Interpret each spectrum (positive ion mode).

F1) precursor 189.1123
57.0340 37 C3H5O+
69.0702 24 C5H9+
71.0495 100 C4H7O+
93.0700 31 C7H9+ loss of C2H8O4
107.0856 26 C8H11+ loss of CH6O4
111.0805 61 C7H11O+ loss of C2H6O3
117.0547 23 C5H9O3+ loss of C4H8O
125.0962 47 C8H13O+ loss of CH2O2 + H2O
153.0911 30 C9H13O2+ loss of 2 H2O
171.1380 33
Result: Ion C9H17O4+, likely [M+H]+ of C9H16O4; structure open. Confidence 0.73. RT = 1.2 min

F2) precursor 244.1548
81.0701 11 C6H9+
83.0493 9 C5H7O+
85.0286 100 C4H5O2+
95.0856 11 C7H11+
102.0915 19 C5H12NO+
109.0647 8 C7H9O+
109.1013 9 C8H13+
169.0864 11 C9H13O3+ loss of C3H9NO
185.0811 19 C9H13O4+ loss of C3H9N
244.1546 16 C12H22NO4+ precursor
Result: The ion is C12H22NO4+. Likely class: Fatty Acyls. Confidence 1.00. RT = 1.0 min

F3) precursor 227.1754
86.0966 18 C5H12N+
90.9768 31
100.1121 87 C6H14N+
114.0914 100 C6H12NO+
115.0949 13
116.0707 25 C5H10NO2+
121.1013 16 C9H13+
123.0806 15 C8H11O+
209.1649 36 C12H21N2O+ loss of H2O
227.1757 30 C12H23N2O2+ precursor
Result: Tentative composition C12H23N2O2+. Confidence 0.82. RT = 0.9 min

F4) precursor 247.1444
60.0813 51 C3H10N+ protonated trimethylamine
61.0846 4
85.0286 13
144.0810 6 C10H10N+
146.0601 39 C9H8NO+
147.0634 4
163.0277 5
188.0707 100 C11H10NO2+ loss of C3H9N
189.0741 13
247.1443 5 C14H19N2O2+ precursor
Result: Level 2: Hypaphorine | C14H18N2O2 | [M+H]+ | C[N+](C)(C)C(Cc1c[nH]c2ccccc12)C(=O)[O-] Regioisomers cannot be ruled out by MS2. Compound class: Carboxylic acids and derivatives. RT = 1.1 min

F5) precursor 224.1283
58.0656 9 C3H8N+
93.0699 30 C7H9+
121.0648 13 C8H9O+
147.1169 9 C11H15+ loss of CH3NO3
149.0238 20
155.9750 23
165.0547 27 C9H9O3+ loss of C3H9N
179.1069 13 C11H15O2+ loss of CH3NO
200.9727 17
224.1284 100 C12H18NO3+ precursor
Result: The ion is C12H18NO3+. Confidence 0.96. RT = 1.3 min

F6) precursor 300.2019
89.0599 100 C4H9O2+ from *CCOCCO
90.0631 4
102.0914 3
123.1168 4
133.0861 46 C6H13O3+ from *CCOCCOCCO
134.0893 4
177.1125 16
193.1384 5
283.1756 27 C12H27O7+ loss of NH3
284.1799 5
Result: C12H26O7, seen as [M+NH4]+; assigned to Hexaethylene glycol, OCCOCCOCCOCCOCCOCCO. Likely class: Organooxygen compounds. Confidence 0.92. RT = 1.2 min.
Chance of each structure for C12H26O7 [M+NH4]+: Hexaethylene glycol, OCCOCCOCCOCCOCCOCCO, p=0.92; other, p=0.08

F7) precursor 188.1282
71.0495 100 C4H7O+
81.0701 31 C6H9+
83.0857 35 C6H11+
85.0650 35 C5H9O+
93.0699 45 C7H9+ loss of C2H9NO3
107.0856 40 C8H11+ loss of CH7NO3
111.0805 89 C7H11O+ loss of C2H7NO2
125.0962 92 C8H13O+ loss of CH5NO2
153.0911 69 C9H13O2+ loss of H2O + NH3
171.1379 51
Result: Ion C9H18NO3+, likely [M+NH4]+ of C9H14O3; structure open. Confidence 0.89. RT = 1.2 min

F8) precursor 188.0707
81.0701 25
83.0857 16
111.0441 11 C6H7O2+ loss of C5H3N
111.0805 11
118.0653 25 C8H8N+ loss of C3H2O2
125.0961 13
144.0809 17 C10H10N+ loss of CO2
146.0601 100 C9H8NO+ loss of C2H2O
153.0912 19
188.0708 35 C11H10NO2+ precursor
Result: The ion is C11H10NO2+. Confidence 0.99. RT = 0.8 min

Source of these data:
Organism or sample type: Homo sapiens
MS platform: Q Exactive
Material: human milk
MassIVE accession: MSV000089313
